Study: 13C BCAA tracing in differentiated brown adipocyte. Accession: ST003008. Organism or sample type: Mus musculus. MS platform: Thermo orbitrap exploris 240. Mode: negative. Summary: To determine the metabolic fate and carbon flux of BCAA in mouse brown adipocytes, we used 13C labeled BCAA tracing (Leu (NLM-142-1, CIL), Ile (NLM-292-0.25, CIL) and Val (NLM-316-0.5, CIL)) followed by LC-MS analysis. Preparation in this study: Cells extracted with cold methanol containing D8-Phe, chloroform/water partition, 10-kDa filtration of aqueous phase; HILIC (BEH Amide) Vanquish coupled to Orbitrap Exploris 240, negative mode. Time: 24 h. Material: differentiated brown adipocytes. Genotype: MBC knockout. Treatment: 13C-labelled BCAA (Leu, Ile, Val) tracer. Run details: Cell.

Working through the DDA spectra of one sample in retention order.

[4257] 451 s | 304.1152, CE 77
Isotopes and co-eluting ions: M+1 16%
strong (>30%): 242.0785 [C9H12N3O5- (C2H6O2 lost)] 128.0353 [C5H6NO3- (C6H12N2O4 lost)] 74.0247 [C2H4NO2-] 141.0670 [C6H9N2O2- (C5H9NO5 lost)] 167.0462 [C7H7N2O3- (C4H11NO4 lost)] 59.0139 [C2H3O2-] 78.9591 198.0887 [C8H12N3O3- (C3H6O4 lost)]
medium (5-30%): 131.0461 [C4H7N2O3- (C7H11NO4 lost)] 87.0564 [C3H7N2O-] 82.0300 [C4H4NO-] 141.0171 [C4H3N3O3-•] 105.9970 99.0566 [C4H7N2O-] 97.0407 [C4H5N2O-] 260.0883 [C9H14N3O6- (C2H4O lost)] 175.0187 304.1154 [precursor]
What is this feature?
C11H18N3O7-; most likely C11H19N3O7 as [M-H]-. No structure assigned. (p = 0.99).
Possible structures for C11H19N3O7 [M-H]- (probability): Glu-Thr-Gly, CC(O)C(NC(=O)C(N)CCC(=O)O)C(=O)NCC(=O)O 0.20; gamma-Glu-Thr-Gly, CC(O)C(NC(=O)CCC(N)C(=O)O)C(=O)NCC(=O)O 0.09; something else 0.71

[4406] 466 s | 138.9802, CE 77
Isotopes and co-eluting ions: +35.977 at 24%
strong (>30%): 78.9591 [O3P- (C2H4O2 lost)]
medium (5-30%): 138.9803 [precursor]
Annotation?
Ion formula C2H4O5P-; adduct and structure open. (p = 1.00)

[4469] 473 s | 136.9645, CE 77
strong (>30%): 136.9646 [precursor] 78.9590 [O3P- (C2H2O2 lost)]
medium (5-30%): 94.9806
What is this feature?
Ion formula C2H2O5P-; adduct and structure open. This ion alone may not settle the call. (p = 0.96)

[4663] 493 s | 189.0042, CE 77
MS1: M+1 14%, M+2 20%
strong (>30%): 57.0346 [C3H5O- (C3O6 lost)] 101.0245 [C4H5O3- (C2O4 lost)] 78.9592 117.0366 144.9620
medium (5-30%): 83.0140 [C4H3O2- (C2H2O5 lost)] 127.0042 [C5H3O4- (CH2O3 lost)] 74.0765
What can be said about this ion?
C6H5O7-; most likely C6H6O7 as [M-H]-. No structure assigned. Likely class: Carboxylic acids and derivatives. (p = 0.95).
Possible structures for C6H6O7 [M-H]- (probability): 2-[3-(carboxymethyl)-4-oxodioxetan-3-yl]acetic acid, O=C(O)CC1(CC(=O)O)OOC1=O 0.31; 2-(carboxymethyl)oxirane-2,3-dicarboxylic acid, O=C(O)CC1(C(=O)O)OC1C(=O)O 0.08; 2-[(4S)-4-hydroxy-3,6-dioxodioxan-4-yl]acetic acid, O=C(O)CC1(O)CC(=O)OOC1=O 0.06; 1-hydroxyprop-1-ene-1,2,3-tricarboxylic acid, O=C(O)CC(C(=O)O)=C(O)C(=O)O 0.03; something else 0.52

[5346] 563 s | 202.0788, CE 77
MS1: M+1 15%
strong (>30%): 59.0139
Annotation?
No annotation.

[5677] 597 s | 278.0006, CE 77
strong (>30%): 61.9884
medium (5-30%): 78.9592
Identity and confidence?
Unknown.

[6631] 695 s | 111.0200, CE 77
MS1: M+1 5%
strong (>30%): 111.0201 [precursor] 41.9985 [CNO- (C3H3NO lost)]
medium (5-30%): 79.9575 65.9987 [C3NO- (CH3NO lost)] 83.0252 [C3H3N2O- (CO lost)]
What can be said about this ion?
C4H3N2O2-; most likely C4H4N2O2 as [M-H]-. No structure assigned. (p = 0.97).
Possible structures for C4H4N2O2 [M-H]- (probability): Uracil, O=c1cc[nH]c(=O)[nH]1 0.36; 2-methylideneimidazolidine-4,5-dione, C=C1NC(=O)C(=O)N1 0.05; 5-methylimidazole-2,4-dione, CC1=NC(=O)NC1=O 0.03; pyrazine-2,5-diol, Oc1cnc(O)cn1 0.03; something else 0.53

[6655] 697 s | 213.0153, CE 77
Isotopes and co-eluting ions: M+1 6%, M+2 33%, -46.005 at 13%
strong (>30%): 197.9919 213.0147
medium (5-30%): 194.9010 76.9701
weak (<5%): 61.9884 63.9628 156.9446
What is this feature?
Ion formula C7H5N2O6-; adduct and structure open. Likely class: Phenols. (p = 0.97)
